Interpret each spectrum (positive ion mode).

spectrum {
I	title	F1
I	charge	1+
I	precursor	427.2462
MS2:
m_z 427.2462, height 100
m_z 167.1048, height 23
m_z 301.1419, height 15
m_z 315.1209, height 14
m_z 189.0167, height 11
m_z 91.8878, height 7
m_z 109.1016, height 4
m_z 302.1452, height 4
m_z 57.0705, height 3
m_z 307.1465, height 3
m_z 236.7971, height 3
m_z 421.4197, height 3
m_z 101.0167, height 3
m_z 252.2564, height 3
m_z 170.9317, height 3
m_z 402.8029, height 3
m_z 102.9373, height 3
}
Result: Ion C24H36NaO5+, likely [M+Na]+ of C24H36O5; structure open. Class: Benzene and substituted derivatives. Confidence 0.93. Eluted at 389 s.
Ranked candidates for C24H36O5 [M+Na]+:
- CCCCC(CC)COC(=O)c1ccccc1C(=O)OCC(CC)CCC(C)=O (in silico): 0.08
- 2-O-octanoyl 1-O-octyl benzene-1,2-dicarboxylate, CCCCCCCCOC(=O)c1ccccc1C(=O)OC(=O)CCCCCCC: 0.05
- other: 0.87
Peak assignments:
- 427.2462: C24H36NaO5+ (precursor)
- 315.1209: C16H20NaO5+
- 301.1419: C16H22NaO4+
- 189.0167: C8H6NaO4+
- 167.1048: C8H16NaO2+
- 109.1016: C8H13+
- 57.0705: C4H9+

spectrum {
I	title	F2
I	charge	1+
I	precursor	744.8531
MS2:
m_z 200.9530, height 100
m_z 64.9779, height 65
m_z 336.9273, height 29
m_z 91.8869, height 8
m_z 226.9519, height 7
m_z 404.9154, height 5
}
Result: Unknown. Eluted at 385 s.

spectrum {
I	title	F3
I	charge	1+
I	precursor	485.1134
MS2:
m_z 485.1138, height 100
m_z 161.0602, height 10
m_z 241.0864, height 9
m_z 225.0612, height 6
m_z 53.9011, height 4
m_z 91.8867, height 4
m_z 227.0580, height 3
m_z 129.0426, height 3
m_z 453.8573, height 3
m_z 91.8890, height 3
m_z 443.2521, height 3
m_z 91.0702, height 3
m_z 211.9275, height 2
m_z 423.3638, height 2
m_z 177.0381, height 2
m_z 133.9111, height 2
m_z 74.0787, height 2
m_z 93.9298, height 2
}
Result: Ion formula C23H21F3N2NaO3S+; adduct and structure open. This ion alone may not settle the call. Confidence 0.90. Eluted at 382 s.
Peak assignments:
- 485.1138: C23H21F3N2NaO3S+ (precursor)
- 227.0580: C14H8N2Na+
- 225.0612: C9H9F3N2Na+
- 161.0602: C10H9O2+
- 129.0426: C6H6N2Na+

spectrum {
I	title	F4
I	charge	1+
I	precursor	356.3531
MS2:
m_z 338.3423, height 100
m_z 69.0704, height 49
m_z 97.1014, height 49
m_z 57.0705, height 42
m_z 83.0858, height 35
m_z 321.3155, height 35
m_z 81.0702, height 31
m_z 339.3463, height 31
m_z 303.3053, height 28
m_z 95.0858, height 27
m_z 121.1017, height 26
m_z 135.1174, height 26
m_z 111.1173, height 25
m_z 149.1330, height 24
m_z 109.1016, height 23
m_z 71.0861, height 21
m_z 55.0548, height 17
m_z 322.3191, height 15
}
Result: Ion C22H46NO2+, likely [M+H]+ of C22H45NO2; structure open. Confidence 0.92. Eluted at 388 s.
Peak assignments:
- 338.3423: C22H44NO+
- 321.3155: C22H41O+
- 303.3053: C22H39+
- 149.1330: C11H17+
- 135.1174: C10H15+
- 121.1017: C9H13+
- 111.1173: C8H15+
- 109.1016: C8H13+
- 97.1014: C7H13+
- 95.0858: C7H11+
- 83.0858: C6H11+
- 81.0702: C6H9+
- 71.0861: C5H11+
- 69.0704: C5H9+
- 57.0705: C4H9+
- 55.0548: C4H7+

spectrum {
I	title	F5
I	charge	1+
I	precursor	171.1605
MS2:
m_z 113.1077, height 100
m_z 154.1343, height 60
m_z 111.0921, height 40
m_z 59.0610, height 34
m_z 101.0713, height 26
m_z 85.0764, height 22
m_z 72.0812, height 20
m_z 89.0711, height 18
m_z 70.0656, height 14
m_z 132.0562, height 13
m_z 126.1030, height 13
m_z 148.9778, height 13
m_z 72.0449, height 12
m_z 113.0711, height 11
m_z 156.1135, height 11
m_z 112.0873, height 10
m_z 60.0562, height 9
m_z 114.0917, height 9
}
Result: Ion formula C8H19N4+; adduct and structure open. Confidence 0.93. Eluted at 410 s.
Peak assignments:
- 154.1343: C8H16N3+
- 126.1030: C6H12N3+
- 113.1077: C6H13N2+
- 112.0873: C5H10N3+
- 111.0921: C6H11N2+
- 85.0764: C4H9N2+
- 72.0812: C4H10N+
- 70.0656: C4H8N+
- 59.0610: C2H7N2+

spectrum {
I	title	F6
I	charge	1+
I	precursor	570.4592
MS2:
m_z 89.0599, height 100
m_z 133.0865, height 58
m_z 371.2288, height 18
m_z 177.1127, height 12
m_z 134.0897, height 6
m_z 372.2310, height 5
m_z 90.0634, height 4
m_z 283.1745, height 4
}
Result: Ion C29H64NO9+, likely [M+NH4]+ of C29H60O9; structure open. Class: Organooxygen compounds. Confidence 0.95. Eluted at 372 s.
Ranked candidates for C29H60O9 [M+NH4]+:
- CCCCCCCCCCCC(C)OCCOCCOCCOCCOCCOCCOCCOCCO: 0.26
- CCCCCCCCCCCCCOCCOCCOCCOCCOCCOCCOCCOCCO: 0.14
- CCCCCCCCCCC(CC)OCCOCCOCCOCCOCCOCCOCCOCCO (in silico): 0.04
- CCCCCCC(CCCCCC)OCCOCCOCCOCCOCCOCCOCCOCCO (in silico): 0.03
- other: 0.53
Peak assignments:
- 371.2288: C16H35O9+
- 177.1127: C8H17O4+
- 133.0865: C6H13O3+
- 89.0599: C4H9O2+

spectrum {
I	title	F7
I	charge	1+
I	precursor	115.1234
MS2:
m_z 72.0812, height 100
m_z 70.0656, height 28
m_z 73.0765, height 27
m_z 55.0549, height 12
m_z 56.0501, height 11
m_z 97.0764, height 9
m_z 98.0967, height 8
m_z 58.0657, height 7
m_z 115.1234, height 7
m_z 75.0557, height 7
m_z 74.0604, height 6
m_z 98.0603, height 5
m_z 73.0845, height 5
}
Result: Ion C6H15N2+, likely [M+H]+ of C6H14N2; structure open. Confidence 0.93. Eluted at 405 s.
Peak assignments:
- 115.1234: C6H15N2+ (precursor)
- 98.0967: C6H12N+
- 73.0765: C3H9N2+
- 72.0812: C4H10N+
- 70.0656: C4H8N+
- 58.0657: C3H8N+
- 56.0501: C3H6N+
- 55.0549: C4H7+

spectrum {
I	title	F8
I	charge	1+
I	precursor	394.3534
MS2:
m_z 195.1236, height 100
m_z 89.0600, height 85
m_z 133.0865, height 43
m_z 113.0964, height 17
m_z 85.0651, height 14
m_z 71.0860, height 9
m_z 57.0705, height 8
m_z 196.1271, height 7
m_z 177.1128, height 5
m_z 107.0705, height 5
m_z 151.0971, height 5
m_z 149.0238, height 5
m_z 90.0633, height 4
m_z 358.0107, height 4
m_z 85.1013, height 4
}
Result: Ion C21H48NO5+, likely [M+NH4]+ of C21H44O5; structure open. Confidence 0.96. Eluted at 375 s.
Ranked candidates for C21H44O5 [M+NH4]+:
- 2-[2-[2-(2-tridecoxyethoxy)ethoxy]ethoxy]ethanol, CCCCCCCCCCCCCOCCOCCOCCOCCO: 0.13
- 2-[2-[2-(2-tridecan-7-yloxyethoxy)ethoxy]ethoxy]ethanol, CCCCCCC(CCCCCC)OCCOCCOCCOCCO: 0.06
- CCCCCCCCCCCC(C)OCCOCCOCCOCCO (in silico): 0.04
- other: 0.77
Peak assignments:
- 195.1236: C8H19O5+
- 151.0971: C6H15O4+
- 113.0964: C7H13O+
- 107.0705: C4H11O3+
- 85.1013: C6H13+
- 85.0651: C5H9O+
- 71.0860: C5H11+
- 57.0705: C4H9+

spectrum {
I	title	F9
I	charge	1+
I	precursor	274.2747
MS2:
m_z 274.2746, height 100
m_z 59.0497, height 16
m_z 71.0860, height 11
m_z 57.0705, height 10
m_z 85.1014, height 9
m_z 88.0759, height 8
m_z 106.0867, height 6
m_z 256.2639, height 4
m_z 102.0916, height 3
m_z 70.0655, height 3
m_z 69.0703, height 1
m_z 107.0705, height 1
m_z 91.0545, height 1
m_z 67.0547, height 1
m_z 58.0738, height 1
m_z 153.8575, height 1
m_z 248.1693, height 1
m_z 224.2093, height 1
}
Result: Ion formula C16H36NO2+; adduct and structure open. Confidence 1.00. Eluted at 369 s.
Peak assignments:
- 274.2746: C16H36NO2+ (precursor)
- 256.2639: C16H34NO+
- 106.0867: C4H12NO2+
- 102.0916: C5H12NO+
- 88.0759: C4H10NO+
- 85.1014: C6H13+
- 71.0860: C5H11+
- 70.0655: C4H8N+
- 69.0703: C5H9+
- 67.0547: C5H7+
- 59.0497: C3H7O+
- 57.0705: C4H9+

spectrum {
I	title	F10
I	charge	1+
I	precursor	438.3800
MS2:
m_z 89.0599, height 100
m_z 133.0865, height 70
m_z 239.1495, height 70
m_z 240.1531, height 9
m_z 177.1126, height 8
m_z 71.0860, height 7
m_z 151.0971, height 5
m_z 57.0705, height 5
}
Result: Ion C23H52NO6+, likely [M+NH4]+ of C23H48O6; structure open. Class: Organooxygen compounds. Confidence 0.90. Eluted at 376 s.
Ranked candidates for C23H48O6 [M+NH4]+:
- 2-[2-[2-[2-(2-tridecoxyethoxy)ethoxy]ethoxy]ethoxy]ethanol, CCCCCCCCCCCCCOCCOCCOCCOCCOCCO: 0.13
- CCCCCCCCCCCC(C)OCCOCCOCCOCCOCCO (in silico): 0.08
- CCCCCCCC(CCCCC)OCCOCCOCCOCCOCCO: 0.03
- other: 0.76
Peak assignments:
- 239.1495: C10H23O6+
- 151.0971: C6H15O4+
- 71.0860: C5H11+
- 57.0705: C4H9+

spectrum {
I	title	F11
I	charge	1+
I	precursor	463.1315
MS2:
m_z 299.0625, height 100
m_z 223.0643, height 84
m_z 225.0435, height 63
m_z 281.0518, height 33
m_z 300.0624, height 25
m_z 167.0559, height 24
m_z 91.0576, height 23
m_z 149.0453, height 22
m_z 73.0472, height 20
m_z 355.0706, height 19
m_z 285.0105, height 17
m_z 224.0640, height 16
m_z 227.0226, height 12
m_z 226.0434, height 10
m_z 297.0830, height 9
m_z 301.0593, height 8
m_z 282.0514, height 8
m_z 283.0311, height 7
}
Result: C23H25F3N2O5S, [M+H-2H2O]+, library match (level 2). SMILES CC1CN(c2ccc(OC(F)(F)F)cc2)CC(C)N1S(=O)(=O)c1cccc2c1CC(C(=O)O)C2. Eluted at 382 s.
Peak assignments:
- 299.0625: C16H9F2N2O2+
- 91.0576: C4H11S+

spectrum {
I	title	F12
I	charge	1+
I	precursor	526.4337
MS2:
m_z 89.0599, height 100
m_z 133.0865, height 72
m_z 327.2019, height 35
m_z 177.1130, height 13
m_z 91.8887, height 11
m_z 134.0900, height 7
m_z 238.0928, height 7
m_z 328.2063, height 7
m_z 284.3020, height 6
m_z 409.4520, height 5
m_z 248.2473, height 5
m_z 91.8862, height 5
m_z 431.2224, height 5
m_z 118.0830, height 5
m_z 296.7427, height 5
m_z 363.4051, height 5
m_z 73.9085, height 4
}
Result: Ion C27H60NO8+, likely [M+NH4]+ of C27H56O8; structure open. Confidence 0.95. Eluted at 374 s.
Ranked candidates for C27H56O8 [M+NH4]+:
- CCCCCCCCCCCCCOCCOCCOCCOCCOCCOCCOCCO: 0.19
- CCCCCCCCCCCC(C)OCCOCCOCCOCCOCCOCCOCCO (in silico): 0.10
- other: 0.71
Peak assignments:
- 327.2019: C14H31O8+

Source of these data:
Mass spectrometer: Q Exactive
This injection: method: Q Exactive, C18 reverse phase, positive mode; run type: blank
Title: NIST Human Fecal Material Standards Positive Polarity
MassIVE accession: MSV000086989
